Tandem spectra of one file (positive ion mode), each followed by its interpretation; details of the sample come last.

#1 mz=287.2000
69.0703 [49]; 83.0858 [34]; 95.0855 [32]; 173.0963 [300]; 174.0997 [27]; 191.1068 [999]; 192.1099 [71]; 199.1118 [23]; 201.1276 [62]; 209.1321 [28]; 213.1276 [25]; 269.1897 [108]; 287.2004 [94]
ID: The ion is C19H27O2+. May be an in-source fragment. (p = 1.00). Retention time: 5.0 min.
Peak formulas, by exact mass: m/z 287.2004 C19H27O2+ precursor; m/z 269.1897 C19H25O+; m/z 201.1276 C14H17O+; m/z 191.1068 C12H15O2+; m/z 173.0963 C12H13O+; m/z 69.0703 C5H9+

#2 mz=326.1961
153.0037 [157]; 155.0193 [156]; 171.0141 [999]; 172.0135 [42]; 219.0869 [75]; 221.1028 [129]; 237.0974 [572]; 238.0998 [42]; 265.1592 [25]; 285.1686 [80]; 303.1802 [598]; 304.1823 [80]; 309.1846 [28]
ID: No confident match or formula. Retention time: 4.6 min.

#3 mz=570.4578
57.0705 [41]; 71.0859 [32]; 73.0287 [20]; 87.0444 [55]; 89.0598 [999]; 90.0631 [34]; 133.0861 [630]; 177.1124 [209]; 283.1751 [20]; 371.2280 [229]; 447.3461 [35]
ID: Likely formula C29H60O9 ([M+NH4]+, ion C29H64NO9+). Likely class: Organooxygen compounds. (p = 0.96). Retention time: 5.1 min.
Peak formulas, by exact mass: m/z 371.2280 C16H35O9+; m/z 177.1124 C8H17O4+; m/z 133.0861 C6H13O3+; m/z 89.0598 C4H9O2+; m/z 87.0444 C4H7O2+; m/z 57.0705 C4H9+
Possible structures for C29H60O9 [M+NH4]+ (probability): CCCCCCCCCCCC(C)OCCOCCOCCOCCOCCOCCOCCOCCO: 26%; CCCCCCCCCCCCCOCCOCCOCCOCCOCCOCCOCCOCCO: 14%; CCCCCCCCCCC(CC)OCCOCCOCCOCCOCCOCCOCCOCCO (in silico): 4%; CCCCCCC(CCCCCC)OCCOCCOCCOCCOCCOCCOCCOCCO (in silico): 3%; other: 53%

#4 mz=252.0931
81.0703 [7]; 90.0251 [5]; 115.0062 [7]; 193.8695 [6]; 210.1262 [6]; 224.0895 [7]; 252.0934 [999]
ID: Not annotated. Retention time: 5.2 min.

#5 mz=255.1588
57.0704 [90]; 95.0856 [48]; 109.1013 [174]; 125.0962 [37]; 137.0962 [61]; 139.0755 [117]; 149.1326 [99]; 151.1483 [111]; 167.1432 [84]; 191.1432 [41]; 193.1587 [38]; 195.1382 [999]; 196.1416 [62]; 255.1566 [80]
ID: Likely formula C14H22O4 ([M+H]+, ion C14H23O4+). (p = 0.91). Retention time: 4.6 min.
Peak formulas, by exact mass: m/z 255.1566 C14H23O4+ precursor; m/z 195.1382 C12H19O2+; m/z 191.1432 C13H19O+; m/z 167.1432 C11H19O+; m/z 151.1483 C11H19+; m/z 149.1326 C11H17+; m/z 139.0755 C8H11O2+; m/z 137.0962 C9H13O+; m/z 109.1013 C8H13+; m/z 95.0856 C7H11+; m/z 57.0704 C4H9+

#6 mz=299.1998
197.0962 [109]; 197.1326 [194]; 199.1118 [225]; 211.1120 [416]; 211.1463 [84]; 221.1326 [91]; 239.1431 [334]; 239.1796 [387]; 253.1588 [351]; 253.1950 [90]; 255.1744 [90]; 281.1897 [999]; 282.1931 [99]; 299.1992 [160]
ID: The ion is C20H27O2+. (p = 1.00). Retention time: 4.9 min.
Peak formulas, by exact mass: m/z 299.1992 C20H27O2+ precursor; m/z 281.1897 C20H25O+; m/z 255.1744 C18H23O+; m/z 253.1950 C19H25+; m/z 253.1588 C18H21O+; m/z 239.1796 C18H23+; m/z 239.1431 C17H19O+; m/z 221.1326 C17H17+; m/z 211.1120 C15H15O+; m/z 199.1118 C14H15O+; m/z 197.1326 C15H17+; m/z 197.0962 C14H13O+

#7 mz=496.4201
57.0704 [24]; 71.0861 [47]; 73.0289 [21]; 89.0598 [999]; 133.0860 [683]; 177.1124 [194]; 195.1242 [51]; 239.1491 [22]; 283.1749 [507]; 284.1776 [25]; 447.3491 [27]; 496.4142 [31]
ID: Likely formula C26H54O7 ([M+NH4]+, ion C26H58NO7+). (p = 0.91). Retention time: 5.4 min.
Peak formulas, by exact mass: m/z 283.1749 C12H27O7+; m/z 71.0861 C5H11+
Possible structures for C26H54O7 [M+NH4]+ (probability): 3,6,9,12,15,18-Hexaoxadotriacontan-1-ol, CCCCCCCCCCCCCCOCCOCCOCCOCCOCCOCCO: 30%; CCCCCCCCCCCCC(C)OCCOCCOCCOCCOCCOCCO (in silico): 7%; other: 63%

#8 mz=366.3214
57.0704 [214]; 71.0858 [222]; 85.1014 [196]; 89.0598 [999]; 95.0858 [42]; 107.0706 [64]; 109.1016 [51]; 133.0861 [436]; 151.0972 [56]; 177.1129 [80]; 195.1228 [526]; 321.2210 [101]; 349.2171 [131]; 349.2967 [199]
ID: Likely formula C19H40O5 ([M+NH4]+, ion C19H44NO5+). (p = 0.97). Retention time: 4.7 min.
Peak formulas, by exact mass: m/z 349.2967 C19H41O5+; m/z 195.1228 C8H19O5+; m/z 151.0972 C6H15O4+; m/z 109.1016 C8H13+; m/z 107.0706 C4H11O3+; m/z 95.0858 C7H11+; m/z 85.1014 C6H13+; m/z 71.0858 C5H11+; m/z 57.0704 C4H9+
Possible structures for C19H40O5 [M+NH4]+ (probability): 2-[2-[2-(2-undecoxyethoxy)ethoxy]ethoxy]ethanol, CCCCCCCCCCCOCCOCCOCCOCCO: 50%; 2-[2-[2-[2-(9-methyldecoxy)ethoxy]ethoxy]ethoxy]ethanol, CC(C)CCCCCCCCOCCOCCOCCOCCO: 4%; other: 46%

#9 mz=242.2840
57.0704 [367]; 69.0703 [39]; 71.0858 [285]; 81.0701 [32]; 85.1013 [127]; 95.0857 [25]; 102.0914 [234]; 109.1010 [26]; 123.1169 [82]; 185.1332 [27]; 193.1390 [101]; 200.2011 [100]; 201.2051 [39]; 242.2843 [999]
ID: The ion is C16H36N+. (p = 0.98). Retention time: 4.9 min.
Peak formulas, by exact mass: m/z 242.2843 C16H36N+ precursor; m/z 85.1013 C6H13+; m/z 71.0858 C5H11+; m/z 69.0703 C5H9+; m/z 57.0704 C4H9+

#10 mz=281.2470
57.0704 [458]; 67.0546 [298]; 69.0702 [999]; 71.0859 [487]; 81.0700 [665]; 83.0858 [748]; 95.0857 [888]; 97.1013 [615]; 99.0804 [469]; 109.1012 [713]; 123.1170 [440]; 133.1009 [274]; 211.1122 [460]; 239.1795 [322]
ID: The ion is C18H33O2+. Likely class: Fatty Acyls. (p = 1.00). Retention time: 4.9 min.
Peak formulas, by exact mass: m/z 133.1009 C10H13+; m/z 123.1170 C9H15+; m/z 109.1012 C8H13+; m/z 99.0804 C6H11O+; m/z 97.1013 C7H13+; m/z 95.0857 C7H11+; m/z 83.0858 C6H11+; m/z 81.0700 C6H9+; m/z 71.0859 C5H11+; m/z 69.0702 C5H9+; m/z 67.0546 C5H7+; m/z 57.0704 C4H9+

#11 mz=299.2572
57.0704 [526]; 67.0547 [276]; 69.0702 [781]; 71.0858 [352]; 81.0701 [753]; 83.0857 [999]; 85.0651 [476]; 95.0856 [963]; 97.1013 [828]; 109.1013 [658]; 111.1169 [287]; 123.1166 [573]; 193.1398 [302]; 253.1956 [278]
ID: The ion is C18H35O3+. (p = 1.00). Retention time: 4.8 min.
Peak formulas, by exact mass: m/z 123.1166 C9H15+; m/z 111.1169 C8H15+; m/z 109.1013 C8H13+; m/z 97.1013 C7H13+; m/z 95.0856 C7H11+; m/z 85.0651 C5H9O+; m/z 83.0857 C6H11+; m/z 81.0701 C6H9+; m/z 71.0858 C5H11+; m/z 69.0702 C5H9+; m/z 67.0547 C5H7+; m/z 57.0704 C4H9+

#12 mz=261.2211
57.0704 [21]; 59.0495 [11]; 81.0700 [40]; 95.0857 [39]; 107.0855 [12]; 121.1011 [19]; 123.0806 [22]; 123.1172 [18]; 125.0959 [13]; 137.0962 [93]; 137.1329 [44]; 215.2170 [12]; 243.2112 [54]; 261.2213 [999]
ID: Likely formula C18H28O ([M+H]+, ion C18H29O+). (p = 0.73). Retention time: 5.0 min.
Peak formulas, by exact mass: m/z 261.2213 C18H29O+ precursor; m/z 243.2112 C18H27+; m/z 137.1329 C10H17+; m/z 137.0962 C9H13O+; m/z 125.0959 C8H13O+; m/z 123.1172 C9H15+; m/z 123.0806 C8H11O+; m/z 121.1011 C9H13+; m/z 107.0855 C8H11+; m/z 95.0857 C7H11+; m/z 81.0700 C6H9+; m/z 59.0495 C3H7O+; m/z 57.0704 C4H9+
Possible structures for C18H28O [M+H]+ (probability): CC(=O)C=CC=C(C)CCC1=C(C)CCCC1(C)C: 32%; CC(C)=CCCC(C)=CCC1C(C)=CCCC1C=O: 13%; C=C1CCC2C(C)(C)CCCC2(C)C1C=CC(C)=O: 11%; CC(C)=CCCC(C)=CCCC1=CCC(C=O)CC1: 3%; other: 41%

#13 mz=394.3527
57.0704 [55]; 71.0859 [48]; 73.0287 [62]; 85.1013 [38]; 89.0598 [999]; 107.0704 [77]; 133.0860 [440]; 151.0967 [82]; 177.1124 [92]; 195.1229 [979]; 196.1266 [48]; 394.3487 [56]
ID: Likely formula C21H44O5 ([M+NH4]+, ion C21H48NO5+). (p = 0.98). Retention time: 5.1 min.
Peak formulas, by exact mass: m/z 394.3487 C21H48NO5+ precursor; m/z 195.1229 C8H19O5+; m/z 151.0967 C6H15O4+; m/z 107.0704 C4H11O3+; m/z 73.0287 C3H5O2+; m/z 71.0859 C5H11+; m/z 57.0704 C4H9+
Possible structures for C21H44O5 [M+NH4]+ (probability): 2-[2-[2-(2-tridecoxyethoxy)ethoxy]ethoxy]ethanol, CCCCCCCCCCCCCOCCOCCOCCOCCO: 13%; 2-[2-[2-(2-tridecan-7-yloxyethoxy)ethoxy]ethoxy]ethanol, CCCCCCC(CCCCCC)OCCOCCOCCOCCO: 6%; CCCCCCCCCCCC(C)OCCOCCOCCOCCO (in silico): 4%; other: 77%

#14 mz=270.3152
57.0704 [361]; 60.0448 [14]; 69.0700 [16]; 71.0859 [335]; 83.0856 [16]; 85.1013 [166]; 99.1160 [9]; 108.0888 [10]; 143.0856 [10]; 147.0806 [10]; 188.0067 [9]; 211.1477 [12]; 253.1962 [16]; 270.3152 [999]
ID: The ion is C18H40N+. (p = 1.00). Retention time: 5.3 min.
Peak formulas, by exact mass: m/z 270.3152 C18H40N+ precursor; m/z 85.1013 C6H13+; m/z 83.0856 C6H11+; m/z 71.0859 C5H11+; m/z 69.0700 C5H9+; m/z 57.0704 C4H9+

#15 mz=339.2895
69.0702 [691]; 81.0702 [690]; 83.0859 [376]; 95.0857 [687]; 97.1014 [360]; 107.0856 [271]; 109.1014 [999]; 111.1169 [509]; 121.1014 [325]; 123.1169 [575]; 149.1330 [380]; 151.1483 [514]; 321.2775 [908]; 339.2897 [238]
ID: The ion is C21H39O3+. (p = 1.00). Retention time: 4.9 min.
Peak formulas, by exact mass: m/z 339.2897 C21H39O3+ precursor; m/z 321.2775 C21H37O2+; m/z 151.1483 C11H19+; m/z 149.1330 C11H17+; m/z 123.1169 C9H15+; m/z 121.1014 C9H13+; m/z 111.1169 C8H15+; m/z 109.1014 C8H13+; m/z 107.0856 C8H11+; m/z 97.1014 C7H13+; m/z 95.0857 C7H11+; m/z 83.0859 C6H11+; m/z 81.0702 C6H9+; m/z 69.0702 C5H9+

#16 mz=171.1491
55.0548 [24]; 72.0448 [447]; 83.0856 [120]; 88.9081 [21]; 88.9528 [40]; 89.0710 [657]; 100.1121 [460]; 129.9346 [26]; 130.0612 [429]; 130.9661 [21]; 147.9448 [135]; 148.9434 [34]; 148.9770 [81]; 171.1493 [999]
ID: Likely formula C9H18N2O ([M+H]+, ion C9H19N2O+). (p = 0.92). Retention time: 5.1 min.
Peak formulas, by exact mass: m/z 171.1493 C9H19N2O+ precursor; m/z 100.1121 C6H14N+; m/z 89.0710 C3H9N2O+; m/z 83.0856 C6H11+; m/z 72.0448 C3H6NO+

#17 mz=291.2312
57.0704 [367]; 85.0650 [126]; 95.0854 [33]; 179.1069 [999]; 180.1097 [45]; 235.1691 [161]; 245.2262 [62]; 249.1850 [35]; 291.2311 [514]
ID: The ion is C19H31O2+. (p = 1.00). Retention time: 5.1 min.
Peak formulas, by exact mass: m/z 291.2311 C19H31O2+ precursor; m/z 245.2262 C18H29+; m/z 235.1691 C15H23O2+; m/z 179.1069 C11H15O2+; m/z 85.0650 C5H9O+; m/z 57.0704 C4H9+

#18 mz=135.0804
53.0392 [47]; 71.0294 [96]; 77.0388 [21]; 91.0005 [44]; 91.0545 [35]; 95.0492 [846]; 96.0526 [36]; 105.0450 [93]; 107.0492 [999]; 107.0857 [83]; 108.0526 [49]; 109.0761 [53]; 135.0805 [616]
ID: The ion is C9H11O+. Likely class: Phenol ethers. (p = 1.00). Retention time: 5.1 min.
Peak formulas, by exact mass: m/z 135.0805 C9H11O+ precursor; m/z 107.0857 C8H11+; m/z 107.0492 C7H7O+; m/z 95.0492 C6H7O+; m/z 53.0392 C4H5+

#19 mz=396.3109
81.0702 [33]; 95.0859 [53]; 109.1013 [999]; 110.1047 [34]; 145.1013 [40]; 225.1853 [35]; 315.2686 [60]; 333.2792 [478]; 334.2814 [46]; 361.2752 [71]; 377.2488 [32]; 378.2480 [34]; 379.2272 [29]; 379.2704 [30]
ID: Likely formula C23H38O4 ([M+NH4]+, ion C23H42NO4+). (p = 0.98). Retention time: 4.8 min.
Peak formulas, by exact mass: m/z 361.2752 C23H37O3+; m/z 333.2792 C22H37O2+; m/z 315.2686 C22H35O+; m/z 145.1013 C11H13+; m/z 109.1013 C8H13+; m/z 95.0859 C7H11+

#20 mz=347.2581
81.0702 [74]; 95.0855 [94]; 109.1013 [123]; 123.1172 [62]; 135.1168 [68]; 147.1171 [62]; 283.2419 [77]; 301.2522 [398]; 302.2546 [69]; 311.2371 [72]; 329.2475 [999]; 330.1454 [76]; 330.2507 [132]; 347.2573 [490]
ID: The ion is C22H35O3+. (p = 1.00). Retention time: 4.6 min.
Peak formulas, by exact mass: m/z 347.2573 C22H35O3+ precursor; m/z 329.2475 C22H33O2+; m/z 311.2371 C22H31O+; m/z 301.2522 C21H33O+; m/z 283.2419 C21H31+; m/z 147.1171 C11H15+; m/z 135.1168 C10H15+; m/z 123.1172 C9H15+; m/z 109.1013 C8H13+; m/z 95.0855 C7H11+; m/z 81.0702 C6H9+

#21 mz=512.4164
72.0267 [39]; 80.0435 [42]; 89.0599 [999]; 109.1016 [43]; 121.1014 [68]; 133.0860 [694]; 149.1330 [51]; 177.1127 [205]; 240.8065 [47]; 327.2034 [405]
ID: Likely formula C26H54O8 ([M+NH4]+, ion C26H58NO8+). (p = 0.96). Retention time: 4.9 min.
Peak formulas, by exact mass: m/z 327.2034 C14H31O8+; m/z 177.1127 C8H17O4+; m/z 149.1330 C11H17+; m/z 133.0860 C6H13O3+; m/z 121.1014 C9H13+; m/z 109.1016 C8H13+; m/z 89.0599 C4H9O2+
Possible structures for C26H54O8 [M+NH4]+ (probability): Dodecylheptaglycol, CCCCCCCCCCCCOCCOCCOCCOCCOCCOCCOCCO: 30%; CCCCCCCCCCC(C)OCCOCCOCCOCCOCCOCCOCCO (in silico): 5%; other: 65%

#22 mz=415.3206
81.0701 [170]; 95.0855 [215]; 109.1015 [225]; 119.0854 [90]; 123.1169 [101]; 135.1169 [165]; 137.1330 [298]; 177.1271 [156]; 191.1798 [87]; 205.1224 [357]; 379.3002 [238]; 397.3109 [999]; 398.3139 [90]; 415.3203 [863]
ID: The ion is C27H43O3+. (p = 1.00). Retention time: 5.3 min.
Peak formulas, by exact mass: m/z 415.3203 C27H43O3+ precursor; m/z 397.3109 C27H41O2+; m/z 379.3002 C27H39O+; m/z 205.1224 C13H17O2+; m/z 191.1798 C14H23+; m/z 177.1271 C12H17O+; m/z 137.1330 C10H17+; m/z 135.1169 C10H15+; m/z 123.1169 C9H15+; m/z 119.0854 C9H11+; m/z 109.1015 C8H13+; m/z 95.0855 C7H11+; m/z 81.0701 C6H9+

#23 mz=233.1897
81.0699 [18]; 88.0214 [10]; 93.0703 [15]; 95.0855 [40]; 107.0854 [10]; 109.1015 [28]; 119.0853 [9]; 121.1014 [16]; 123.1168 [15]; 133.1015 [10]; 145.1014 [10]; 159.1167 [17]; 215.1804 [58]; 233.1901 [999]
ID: The ion is C16H25O+. (p = 1.00). Retention time: 4.7 min.
Peak formulas, by exact mass: m/z 233.1901 C16H25O+ precursor; m/z 215.1804 C16H23+; m/z 159.1167 C12H15+; m/z 145.1014 C11H13+; m/z 133.1015 C10H13+; m/z 123.1168 C9H15+; m/z 121.1014 C9H13+; m/z 119.0853 C9H11+; m/z 109.1015 C8H13+; m/z 107.0854 C8H11+; m/z 95.0855 C7H11+; m/z 93.0703 C7H9+; m/z 81.0699 C6H9+

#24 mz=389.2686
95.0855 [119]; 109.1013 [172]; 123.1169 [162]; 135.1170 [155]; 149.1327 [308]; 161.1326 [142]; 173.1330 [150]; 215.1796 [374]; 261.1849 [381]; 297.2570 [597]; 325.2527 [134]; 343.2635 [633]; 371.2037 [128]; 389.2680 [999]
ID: The ion is C24H37O4+. (p = 1.00). Retention time: 4.6 min.
Peak formulas, by exact mass: m/z 389.2680 C24H37O4+ precursor; m/z 343.2635 C23H35O2+; m/z 325.2527 C23H33O+; m/z 297.2570 C22H33+; m/z 261.1849 C17H25O2+; m/z 215.1796 C16H23+; m/z 173.1330 C13H17+; m/z 161.1326 C12H17+; m/z 149.1327 C11H17+; m/z 135.1170 C10H15+; m/z 123.1169 C9H15+; m/z 109.1013 C8H13+; m/z 95.0855 C7H11+

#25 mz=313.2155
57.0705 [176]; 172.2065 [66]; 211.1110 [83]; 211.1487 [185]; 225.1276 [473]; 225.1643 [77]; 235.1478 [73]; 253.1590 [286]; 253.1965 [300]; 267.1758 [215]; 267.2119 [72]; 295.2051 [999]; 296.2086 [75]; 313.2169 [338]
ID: The ion is C21H29O2+. (p = 1.00). Retention time: 5.0 min.
Peak formulas, by exact mass: m/z 313.2169 C21H29O2+ precursor; m/z 295.2051 C21H27O+; m/z 267.2119 C20H27+; m/z 267.1758 C19H23O+; m/z 253.1965 C19H25+; m/z 253.1590 C18H21O+; m/z 235.1478 C18H19+; m/z 225.1643 C17H21+; m/z 225.1276 C16H17O+; m/z 211.1487 C16H19+; m/z 211.1110 C15H15O+; m/z 57.0705 C4H9+

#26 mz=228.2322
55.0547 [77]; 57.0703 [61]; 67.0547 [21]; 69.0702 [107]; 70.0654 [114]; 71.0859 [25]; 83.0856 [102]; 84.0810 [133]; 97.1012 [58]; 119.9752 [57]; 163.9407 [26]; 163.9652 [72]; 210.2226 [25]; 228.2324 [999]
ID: The ion is C14H30NO+. (p = 1.00). Retention time: 5.4 min.
Peak formulas, by exact mass: m/z 228.2324 C14H30NO+ precursor; m/z 210.2226 C14H28N+; m/z 97.1012 C7H13+; m/z 84.0810 C5H10N+; m/z 83.0856 C6H11+; m/z 71.0859 C5H11+; m/z 70.0654 C4H8N+; m/z 69.0702 C5H9+; m/z 67.0547 C5H7+; m/z 57.0703 C4H9+; m/z 55.0547 C4H7+

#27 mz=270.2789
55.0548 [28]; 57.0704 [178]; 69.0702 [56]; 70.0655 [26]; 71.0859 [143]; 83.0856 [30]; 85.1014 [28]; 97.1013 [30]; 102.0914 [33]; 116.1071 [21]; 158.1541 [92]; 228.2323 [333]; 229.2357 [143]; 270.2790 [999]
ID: Likely formula C17H35NO ([M+H]+, ion C17H36NO+). (p = 0.98). Retention time: 5.4 min.
Peak formulas, by exact mass: m/z 270.2790 C17H36NO+ precursor; m/z 228.2323 C14H30NO+; m/z 158.1541 C9H20NO+; m/z 116.1071 C6H14NO+; m/z 102.0914 C5H12NO+; m/z 97.1013 C7H13+; m/z 85.1014 C6H13+; m/z 83.0856 C6H11+; m/z 71.0859 C5H11+; m/z 70.0655 C4H8N+; m/z 69.0702 C5H9+; m/z 57.0704 C4H9+; m/z 55.0548 C4H7+

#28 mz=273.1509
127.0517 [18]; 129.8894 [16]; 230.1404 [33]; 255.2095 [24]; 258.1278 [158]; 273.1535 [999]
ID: Unknown. Retention time: 5.2 min.

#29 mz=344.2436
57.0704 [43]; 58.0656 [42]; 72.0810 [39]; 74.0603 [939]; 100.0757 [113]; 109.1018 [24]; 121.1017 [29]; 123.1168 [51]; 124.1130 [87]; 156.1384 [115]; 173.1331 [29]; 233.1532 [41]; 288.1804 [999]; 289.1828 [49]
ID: Likely formula C18H33NO5 ([M+H]+, ion C18H34NO5+). (p = 0.99). Retention time: 5.1 min.
Peak formulas, by exact mass: m/z 288.1804 C14H26NO5+; m/z 233.1532 C15H21O2+; m/z 156.1384 C9H18NO+; m/z 124.1130 C8H14N+; m/z 123.1168 C9H15+; m/z 100.0757 C5H10NO+; m/z 74.0603 C3H8NO+; m/z 58.0656 C3H8N+; m/z 57.0704 C4H9+

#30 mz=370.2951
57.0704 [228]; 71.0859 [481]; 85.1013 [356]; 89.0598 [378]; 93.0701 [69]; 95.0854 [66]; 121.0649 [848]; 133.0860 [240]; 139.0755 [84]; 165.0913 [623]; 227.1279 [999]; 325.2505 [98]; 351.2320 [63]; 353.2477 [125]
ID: Likely formula C21H36O4 ([M+NH4]+, ion C21H40NO4+). Likely class: Phenol ethers. (p = 0.96). Retention time: 4.8 min.
Peak formulas, by exact mass: m/z 227.1279 C12H19O4+; m/z 165.0913 C10H13O2+; m/z 139.0755 C8H11O2+; m/z 121.0649 C8H9O+; m/z 95.0854 C7H11+; m/z 93.0701 C7H9+; m/z 85.1013 C6H13+; m/z 71.0859 C5H11+; m/z 57.0704 C4H9+
Possible structures for C21H36O4 [M+NH4]+ (probability): CCCCCCC(C)(C)c1ccc(OCCOCCOCCO)cc1: 30%; other: 70%

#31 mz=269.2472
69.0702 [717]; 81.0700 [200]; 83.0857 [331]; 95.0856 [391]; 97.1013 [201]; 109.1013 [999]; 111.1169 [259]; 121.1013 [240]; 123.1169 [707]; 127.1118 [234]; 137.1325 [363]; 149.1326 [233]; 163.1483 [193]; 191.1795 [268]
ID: The ion is C17H33O2+. (p = 1.00). Retention time: 4.6 min.
Peak formulas, by exact mass: m/z 191.1795 C14H23+; m/z 137.1325 C10H17+; m/z 127.1118 C8H15O+; m/z 123.1169 C9H15+; m/z 121.1013 C9H13+; m/z 111.1169 C8H15+; m/z 109.1013 C8H13+; m/z 97.1013 C7H13+; m/z 95.0856 C7H11+; m/z 83.0857 C6H11+; m/z 81.0700 C6H9+; m/z 69.0702 C5H9+

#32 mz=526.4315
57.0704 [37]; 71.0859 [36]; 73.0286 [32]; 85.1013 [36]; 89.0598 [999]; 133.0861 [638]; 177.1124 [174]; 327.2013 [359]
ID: Likely formula C27H56O8 ([M+NH4]+, ion C27H60NO8+). Likely class: Organooxygen compounds. (p = 0.99). Retention time: 5.1 min.
Peak formulas, by exact mass: m/z 327.2013 C14H31O8+
Possible structures for C27H56O8 [M+NH4]+ (probability): CCCCCCCCCCCCCOCCOCCOCCOCCOCCOCCOCCO: 19%; CCCCCCCCCCCC(C)OCCOCCOCCOCCOCCOCCOCCO (in silico): 10%; other: 71%

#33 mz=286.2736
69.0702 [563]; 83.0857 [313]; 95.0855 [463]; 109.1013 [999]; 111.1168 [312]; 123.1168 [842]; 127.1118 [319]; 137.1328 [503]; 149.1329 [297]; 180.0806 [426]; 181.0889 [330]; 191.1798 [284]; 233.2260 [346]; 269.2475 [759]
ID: Likely formula C17H32O2 ([M+NH4]+, ion C17H36NO2+). (p = 0.95). Retention time: 4.6 min.
Peak formulas, by exact mass: m/z 269.2475 C17H33O2+; m/z 233.2260 C17H29+; m/z 191.1798 C14H23+; m/z 149.1329 C11H17+; m/z 137.1328 C10H17+; m/z 127.1118 C8H15O+; m/z 123.1168 C9H15+; m/z 111.1168 C8H15+; m/z 109.1013 C8H13+; m/z 95.0855 C7H11+; m/z 83.0857 C6H11+; m/z 69.0702 C5H9+

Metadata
Source given for the study: environmental samples
MS platform: Q Exactive
Study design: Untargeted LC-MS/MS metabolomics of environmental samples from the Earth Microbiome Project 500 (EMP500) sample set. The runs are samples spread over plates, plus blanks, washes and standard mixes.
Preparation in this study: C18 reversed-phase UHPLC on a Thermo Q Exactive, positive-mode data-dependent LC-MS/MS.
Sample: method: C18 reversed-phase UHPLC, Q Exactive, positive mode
Project: EMP 500 Metabolomics
